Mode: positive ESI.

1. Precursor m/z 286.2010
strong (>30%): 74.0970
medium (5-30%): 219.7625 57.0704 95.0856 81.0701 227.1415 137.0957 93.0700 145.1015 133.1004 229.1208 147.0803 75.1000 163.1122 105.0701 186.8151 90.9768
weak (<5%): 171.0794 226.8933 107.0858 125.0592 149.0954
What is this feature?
Ion formula C15H28NO4+; adduct and structure open. Confidence 1.00. RT = 2.3 min.
Assigned peaks: 57.0704 C4H9+ | 81.0701 C6H9+ | 93.0700 C7H9+ | 95.0856 C7H11+ | 105.0701 C8H9+ | 107.0858 C8H11+ | 125.0592 C7H9O2+ | 137.0957 C9H13O+ | 147.0803 C10H11O+

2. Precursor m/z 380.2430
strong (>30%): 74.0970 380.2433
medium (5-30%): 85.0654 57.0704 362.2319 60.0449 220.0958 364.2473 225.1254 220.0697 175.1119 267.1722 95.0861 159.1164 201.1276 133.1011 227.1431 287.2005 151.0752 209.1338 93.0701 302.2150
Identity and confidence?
Ion formula C21H34NO5+; adduct and structure open. Confidence 0.99. RT = 2.3 min.
Assigned peaks: 57.0704 C4H9+ | 60.0449 C2H6NO+ | 74.0970 C4H12N+ | 85.0654 C5H9O+ | 93.0701 C7H9+ | 95.0861 C7H11+ | 151.0752 C9H11O2+ | 175.1119 C12H15O+ | 201.1276 C14H17O+ | 287.2005 C19H27O2+ | 380.2433 precursor

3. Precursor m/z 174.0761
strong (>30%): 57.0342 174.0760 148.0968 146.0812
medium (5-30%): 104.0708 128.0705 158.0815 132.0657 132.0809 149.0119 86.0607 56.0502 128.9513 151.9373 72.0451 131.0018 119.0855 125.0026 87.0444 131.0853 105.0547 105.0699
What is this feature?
Ion formula C7H12NO4+; adduct and structure open. Confidence 0.98. RT = 2.3 min.
Assigned peaks: 56.0502 C3H6N+ | 57.0342 C3H5O+ | 72.0451 C3H6NO+ | 86.0607 C4H8NO+ | 87.0444 C4H7O2+ | 104.0708 C4H10NO2+ | 105.0547 C4H9O3+ | 128.0705 C6H10NO2+ | 132.0657 C5H10NO3+ | 146.0812 C6H12NO3+ | 174.0760 precursor

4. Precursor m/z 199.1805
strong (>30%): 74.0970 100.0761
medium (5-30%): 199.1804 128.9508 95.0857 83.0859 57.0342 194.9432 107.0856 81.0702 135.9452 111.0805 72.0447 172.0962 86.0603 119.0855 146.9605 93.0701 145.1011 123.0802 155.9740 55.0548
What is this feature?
C11H23N2O+; most likely C11H22N2O as [M+H]+. No structure assigned. Likely class: Organic carbonic acids and derivatives. Confidence 0.91. RT = 2.4 min.
Ranked candidates for C11H22N2O [M+H]+: 3-cyclohexyl-1,1-diethylurea, CCN(CC)C(=O)NC1CCCCC1, p=0.45 | not listed, p=0.55
Assigned peaks: 55.0548 C4H7+ | 57.0342 C3H5O+ | 72.0447 C3H6NO+ | 74.0970 C4H12N+ | 81.0702 C6H9+ | 83.0859 C6H11+ | 86.0603 C4H8NO+ | 93.0701 C7H9+ | 95.0857 C7H11+ | 100.0761 C5H10NO+ | 107.0856 C8H11+ | 111.0805 C7H11O+ | 199.1804 precursor

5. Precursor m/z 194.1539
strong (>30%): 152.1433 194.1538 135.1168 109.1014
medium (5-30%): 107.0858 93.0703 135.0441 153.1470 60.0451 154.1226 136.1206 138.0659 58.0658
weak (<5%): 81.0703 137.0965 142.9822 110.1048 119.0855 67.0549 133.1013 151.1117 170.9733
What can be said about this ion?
Ion formula C12H20NO+; adduct and structure open. Confidence 0.96. RT = 2.4 min.
Assigned peaks: 58.0658 C3H8N+ | 60.0451 C2H6NO+ | 81.0703 C6H9+ | 93.0703 C7H9+ | 107.0858 C8H11+ | 109.1014 C8H13+ | 137.0965 C9H13O+ | 152.1433 C10H18N+ | 154.1226 C9H16NO+ | 194.1538 precursor

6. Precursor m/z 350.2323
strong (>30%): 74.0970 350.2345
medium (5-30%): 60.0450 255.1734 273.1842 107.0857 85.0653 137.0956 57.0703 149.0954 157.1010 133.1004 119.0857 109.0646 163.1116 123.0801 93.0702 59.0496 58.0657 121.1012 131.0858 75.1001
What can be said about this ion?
Ion formula C20H32NO4+; adduct and structure open. Confidence 1.00. RT = 2.4 min.
Assigned peaks: 57.0703 C4H9+ | 59.0496 C3H7O+ | 85.0653 C5H9O+ | 93.0702 C7H9+ | 107.0857 C8H11+ | 109.0646 C7H9O+ | 119.0857 C9H11+ | 123.0801 C8H11O+ | 137.0956 C9H13O+ | 157.1010 C12H13+ | 163.1116 C11H15O+ | 350.2345 precursor

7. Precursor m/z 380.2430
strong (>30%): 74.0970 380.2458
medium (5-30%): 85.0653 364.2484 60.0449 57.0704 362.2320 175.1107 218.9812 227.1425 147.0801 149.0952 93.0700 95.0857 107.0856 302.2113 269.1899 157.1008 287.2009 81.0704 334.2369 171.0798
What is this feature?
Ion formula C21H34NO5+; adduct and structure open. Confidence 0.99. RT = 2.4 min.
Assigned peaks: 57.0704 C4H9+ | 60.0449 C2H6NO+ | 74.0970 C4H12N+ | 81.0704 C6H9+ | 85.0653 C5H9O+ | 93.0700 C7H9+ | 95.0857 C7H11+ | 107.0856 C8H11+ | 147.0801 C10H11O+ | 157.1008 C12H13+ | 171.0798 C12H11O+ | 269.1899 C19H25O+ | 287.2009 C19H27O2+ | 302.2113 C19H28NO2+ | 380.2458 precursor

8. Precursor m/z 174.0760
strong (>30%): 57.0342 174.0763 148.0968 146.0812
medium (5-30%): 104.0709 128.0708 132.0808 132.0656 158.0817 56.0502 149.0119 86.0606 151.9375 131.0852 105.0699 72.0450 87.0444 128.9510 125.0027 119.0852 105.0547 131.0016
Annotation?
Ion formula C7H12NO4+; adduct and structure open. Confidence 0.98. RT = 2.4 min.
Assigned peaks: 56.0502 C3H6N+ | 57.0342 C3H5O+ | 72.0450 C3H6NO+ | 86.0606 C4H8NO+ | 87.0444 C4H7O2+ | 104.0709 C4H10NO2+ | 105.0547 C4H9O3+ | 128.0708 C6H10NO2+ | 132.0656 C5H10NO3+ | 146.0812 C6H12NO3+ | 174.0763 precursor

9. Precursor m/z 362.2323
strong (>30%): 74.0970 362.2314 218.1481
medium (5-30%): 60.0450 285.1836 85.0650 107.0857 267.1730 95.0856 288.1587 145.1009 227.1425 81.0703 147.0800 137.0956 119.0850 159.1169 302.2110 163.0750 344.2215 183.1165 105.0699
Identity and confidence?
Ion formula C21H32NO4+; adduct and structure open. Confidence 0.99. RT = 2.4 min.
Assigned peaks: 60.0450 C2H6NO+ | 74.0970 C4H12N+ | 81.0703 C6H9+ | 85.0650 C5H9O+ | 95.0856 C7H11+ | 105.0699 C8H9+ | 107.0857 C8H11+ | 119.0850 C9H11+ | 137.0956 C9H13O+ | 147.0800 C10H11O+ | 163.0750 C10H11O2+ | 183.1165 C14H15+ | 227.1425 C16H19O+ | 302.2110 C19H28NO2+ | 362.2314 precursor

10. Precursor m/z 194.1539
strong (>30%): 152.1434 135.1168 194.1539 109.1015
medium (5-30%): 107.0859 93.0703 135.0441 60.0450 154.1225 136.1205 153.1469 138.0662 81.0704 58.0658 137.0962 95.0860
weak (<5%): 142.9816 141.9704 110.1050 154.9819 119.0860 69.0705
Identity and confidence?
Ion formula C12H20NO+; adduct and structure open. Confidence 0.96. RT = 2.5 min.
Assigned peaks: 58.0658 C3H8N+ | 60.0450 C2H6NO+ | 81.0704 C6H9+ | 93.0703 C7H9+ | 95.0860 C7H11+ | 107.0859 C8H11+ | 109.1015 C8H13+ | 119.0860 C9H11+ | 137.0962 C9H13O+ | 152.1434 C10H18N+ | 154.1225 C9H16NO+ | 194.1539 precursor

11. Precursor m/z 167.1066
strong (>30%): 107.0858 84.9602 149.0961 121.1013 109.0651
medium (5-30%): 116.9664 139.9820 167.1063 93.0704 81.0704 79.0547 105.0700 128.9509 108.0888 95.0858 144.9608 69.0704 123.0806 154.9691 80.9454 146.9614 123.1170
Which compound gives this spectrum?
Ion formula C10H15O2+; adduct and structure open. Confidence 1.00. RT = 2.5 min.
Assigned peaks: 69.0704 C5H9+ | 79.0547 C6H7+ | 81.0704 C6H9+ | 93.0704 C7H9+ | 95.0858 C7H11+ | 105.0700 C8H9+ | 107.0858 C8H11+ | 109.0651 C7H9O+ | 123.0806 C8H11O+ | 167.1063 precursor

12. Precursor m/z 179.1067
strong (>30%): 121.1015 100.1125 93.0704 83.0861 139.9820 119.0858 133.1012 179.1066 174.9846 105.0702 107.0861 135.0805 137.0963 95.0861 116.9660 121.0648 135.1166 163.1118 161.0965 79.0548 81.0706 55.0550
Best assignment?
C11H15O2+; most likely C11H14O2 as [M+H]+. No structure assigned. Confidence 0.92. RT = 2.5 min.
Assigned peaks: 55.0550 C4H7+ | 79.0548 C6H7+ | 81.0706 C6H9+ | 83.0861 C6H11+ | 93.0704 C7H9+ | 95.0861 C7H11+ | 105.0702 C8H9+ | 107.0861 C8H11+ | 119.0858 C9H11+ | 121.0648 C8H9O+ | 135.0805 C9H11O+ | 137.0963 C9H13O+ | 161.0965 C11H13O+ | 179.1066 precursor

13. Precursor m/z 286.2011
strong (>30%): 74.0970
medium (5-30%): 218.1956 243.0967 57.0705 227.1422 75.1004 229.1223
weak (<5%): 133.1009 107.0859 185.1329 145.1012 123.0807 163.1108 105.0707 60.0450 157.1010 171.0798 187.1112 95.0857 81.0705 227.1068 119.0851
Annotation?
Ion formula C15H28NO4+; adduct and structure open. Confidence 0.91. RT = 2.5 min.
Assigned peaks: 57.0705 C4H9+ | 74.0970 C4H12N+ | 107.0859 C8H11+ | 123.0807 C8H11O+ | 185.1329 C14H17+

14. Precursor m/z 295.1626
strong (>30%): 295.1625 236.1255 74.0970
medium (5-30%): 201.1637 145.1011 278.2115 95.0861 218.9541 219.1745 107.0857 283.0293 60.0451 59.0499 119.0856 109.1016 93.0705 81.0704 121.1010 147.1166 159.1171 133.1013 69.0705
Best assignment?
Ion formula C13H24N2NaO4+; adduct and structure open. Another ion of the same compound would help confirm this. Confidence 0.92. RT = 2.5 min.
Assigned peaks: 59.0499 C3H7O+ | 60.0451 C2H6NO+ | 69.0705 C5H9+ | 74.0970 C4H12N+ | 81.0704 C6H9+ | 93.0705 C7H9+ | 95.0861 C7H11+ | 107.0857 C8H11+ | 109.1016 C8H13+ | 119.0856 C9H11+ | 236.1255 C11H19NNaO3+ | 295.1625 precursor

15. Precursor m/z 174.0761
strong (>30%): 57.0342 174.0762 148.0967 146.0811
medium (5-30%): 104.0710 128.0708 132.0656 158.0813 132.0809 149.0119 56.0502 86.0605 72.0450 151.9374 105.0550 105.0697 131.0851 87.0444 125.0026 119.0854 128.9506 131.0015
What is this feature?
Ion formula C7H12NO4+; adduct and structure open. Confidence 0.98. RT = 2.5 min.
Assigned peaks: 56.0502 C3H6N+ | 57.0342 C3H5O+ | 72.0450 C3H6NO+ | 86.0605 C4H8NO+ | 87.0444 C4H7O2+ | 104.0710 C4H10NO2+ | 105.0550 C4H9O3+ | 128.0708 C6H10NO2+ | 132.0656 C5H10NO3+ | 146.0811 C6H12NO3+ | 174.0762 precursor

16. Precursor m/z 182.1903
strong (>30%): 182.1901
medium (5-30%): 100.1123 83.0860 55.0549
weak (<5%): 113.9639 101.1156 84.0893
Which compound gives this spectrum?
Ion formula C12H24N+; adduct and structure open. Confidence 1.00. RT = 2.6 min.
Assigned peaks: 55.0549 C4H7+ | 83.0860 C6H11+ | 100.1123 C6H14N+ | 182.1901 precursor

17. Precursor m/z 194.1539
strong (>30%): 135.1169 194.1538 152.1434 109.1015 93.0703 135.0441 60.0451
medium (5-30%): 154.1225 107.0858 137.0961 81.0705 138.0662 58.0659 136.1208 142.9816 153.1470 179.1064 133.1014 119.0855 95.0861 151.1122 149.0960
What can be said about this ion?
Ion formula C12H20NO+; adduct and structure open. Confidence 0.96. RT = 2.6 min.
Assigned peaks: 58.0659 C3H8N+ | 60.0451 C2H6NO+ | 81.0705 C6H9+ | 93.0703 C7H9+ | 95.0861 C7H11+ | 107.0858 C8H11+ | 109.1015 C8H13+ | 119.0855 C9H11+ | 137.0961 C9H13O+ | 151.1122 C10H15O+ | 152.1434 C10H18N+ | 154.1225 C9H16NO+ | 194.1538 precursor

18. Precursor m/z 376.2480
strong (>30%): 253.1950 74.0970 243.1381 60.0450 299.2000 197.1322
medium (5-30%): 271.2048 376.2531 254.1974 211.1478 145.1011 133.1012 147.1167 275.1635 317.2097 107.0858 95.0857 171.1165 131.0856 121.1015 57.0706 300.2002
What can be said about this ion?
Ion formula C22H34NO4+; adduct and structure open. Likely class: Prenol lipids. Confidence 1.00. RT = 2.6 min.
Assigned peaks: 57.0706 C4H9+ | 95.0857 C7H11+ | 107.0858 C8H11+ | 171.1165 C13H15+ | 197.1322 C15H17+ | 211.1478 C16H19+ | 243.1381 C16H19O2+ | 253.1950 C19H25+ | 299.2000 C20H27O2+ | 376.2531 precursor

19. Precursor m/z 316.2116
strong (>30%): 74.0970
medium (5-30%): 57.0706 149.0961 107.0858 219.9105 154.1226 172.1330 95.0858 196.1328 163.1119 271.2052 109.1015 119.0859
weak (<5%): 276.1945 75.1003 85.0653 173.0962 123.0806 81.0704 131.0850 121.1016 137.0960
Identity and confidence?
Ion formula C16H30NO5+; adduct and structure open. Confidence 0.94. RT = 2.6 min.
Assigned peaks: 57.0706 C4H9+ | 85.0653 C5H9O+ | 95.0858 C7H11+ | 107.0858 C8H11+ | 109.1015 C8H13+ | 119.0859 C9H11+ | 154.1226 C9H16NO+ | 163.1119 C11H15O+ | 172.1330 C9H18NO2+ | 196.1328 C11H18NO2+

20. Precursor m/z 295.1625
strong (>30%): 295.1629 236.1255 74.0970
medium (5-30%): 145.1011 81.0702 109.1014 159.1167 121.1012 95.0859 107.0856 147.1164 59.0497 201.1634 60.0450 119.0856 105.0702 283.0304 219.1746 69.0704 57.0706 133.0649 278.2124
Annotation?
Ion formula C13H24N2NaO4+; adduct and structure open. Another ion of the same compound would help confirm this. Confidence 0.93. RT = 2.6 min.
Assigned peaks: 57.0706 C4H9+ | 59.0497 C3H7O+ | 60.0450 C2H6NO+ | 69.0704 C5H9+ | 74.0970 C4H12N+ | 81.0702 C6H9+ | 95.0859 C7H11+ | 105.0702 C8H9+ | 107.0856 C8H11+ | 109.1014 C8H13+ | 119.0856 C9H11+ | 133.0649 C9H9O+ | 236.1255 C11H19NNaO3+ | 295.1629 precursor

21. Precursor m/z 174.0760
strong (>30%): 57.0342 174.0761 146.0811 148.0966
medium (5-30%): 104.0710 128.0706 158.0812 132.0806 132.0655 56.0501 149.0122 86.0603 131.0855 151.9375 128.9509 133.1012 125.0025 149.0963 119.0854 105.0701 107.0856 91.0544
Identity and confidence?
Ion formula C7H12NO4+; adduct and structure open. Confidence 0.98. RT = 2.6 min.
Assigned peaks: 56.0501 C3H6N+ | 57.0342 C3H5O+ | 86.0603 C4H8NO+ | 104.0710 C4H10NO2+ | 128.0706 C6H10NO2+ | 132.0655 C5H10NO3+ | 146.0811 C6H12NO3+ | 174.0761 precursor

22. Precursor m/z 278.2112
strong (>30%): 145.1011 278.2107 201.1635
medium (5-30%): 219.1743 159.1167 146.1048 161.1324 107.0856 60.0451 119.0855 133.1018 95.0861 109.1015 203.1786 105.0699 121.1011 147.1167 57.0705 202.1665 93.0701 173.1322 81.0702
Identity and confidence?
Ion formula C17H28NO2+; adduct and structure open. Confidence 0.95. RT = 2.6 min.
Assigned peaks: 57.0705 C4H9+ | 60.0451 C2H6NO+ | 81.0702 C6H9+ | 93.0701 C7H9+ | 95.0861 C7H11+ | 105.0699 C8H9+ | 107.0856 C8H11+ | 109.1015 C8H13+ | 119.0855 C9H11+ | 161.1324 C12H17+ | 201.1635 C15H21+ | 219.1743 C15H23O+ | 278.2107 precursor

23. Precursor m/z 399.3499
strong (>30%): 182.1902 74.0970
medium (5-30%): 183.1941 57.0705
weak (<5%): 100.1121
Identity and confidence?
Not annotated. RT = 2.6 min

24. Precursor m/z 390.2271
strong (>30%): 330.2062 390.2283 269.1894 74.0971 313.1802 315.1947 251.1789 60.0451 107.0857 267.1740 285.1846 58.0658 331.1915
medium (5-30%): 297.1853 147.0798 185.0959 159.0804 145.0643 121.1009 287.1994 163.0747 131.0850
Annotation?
Ion formula C22H32NO5+; adduct and structure open. Confidence 0.94. RT = 2.6 min.
Assigned peaks: 58.0658 C3H8N+ | 60.0451 C2H6NO+ | 74.0971 C4H12N+ | 107.0857 C8H11+ | 145.0643 C10H9O+ | 147.0798 C10H11O+ | 159.0804 C11H11O+ | 163.0747 C10H11O2+ | 185.0959 C13H13O+ | 251.1789 C19H23+ | 267.1740 C19H23O+ | 269.1894 C19H25O+ | 285.1846 C19H25O2+ | 297.1853 C20H25O2+ | 313.1802 C20H25O3+ | 330.2062 C20H28NO3+ | 331.1915 C20H27O4+ | 390.2283 precursor

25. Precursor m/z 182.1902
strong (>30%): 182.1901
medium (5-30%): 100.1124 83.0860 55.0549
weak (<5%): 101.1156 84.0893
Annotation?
Ion formula C12H24N+; adduct and structure open. Confidence 1.00. RT = 2.6 min.
Assigned peaks: 55.0549 C4H7+ | 83.0860 C6H11+ | 100.1124 C6H14N+ | 182.1901 precursor

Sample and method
Source given for the study: environmental samples
Acquired on: Q Exactive HF
Preparation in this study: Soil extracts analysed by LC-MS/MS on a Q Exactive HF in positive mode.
Material: forest soil
Method: positive mode LC-MS/MS, Q Exactive HF
Setting: forest
Project: Tuebingen Forest Soil Meta-Metabolome
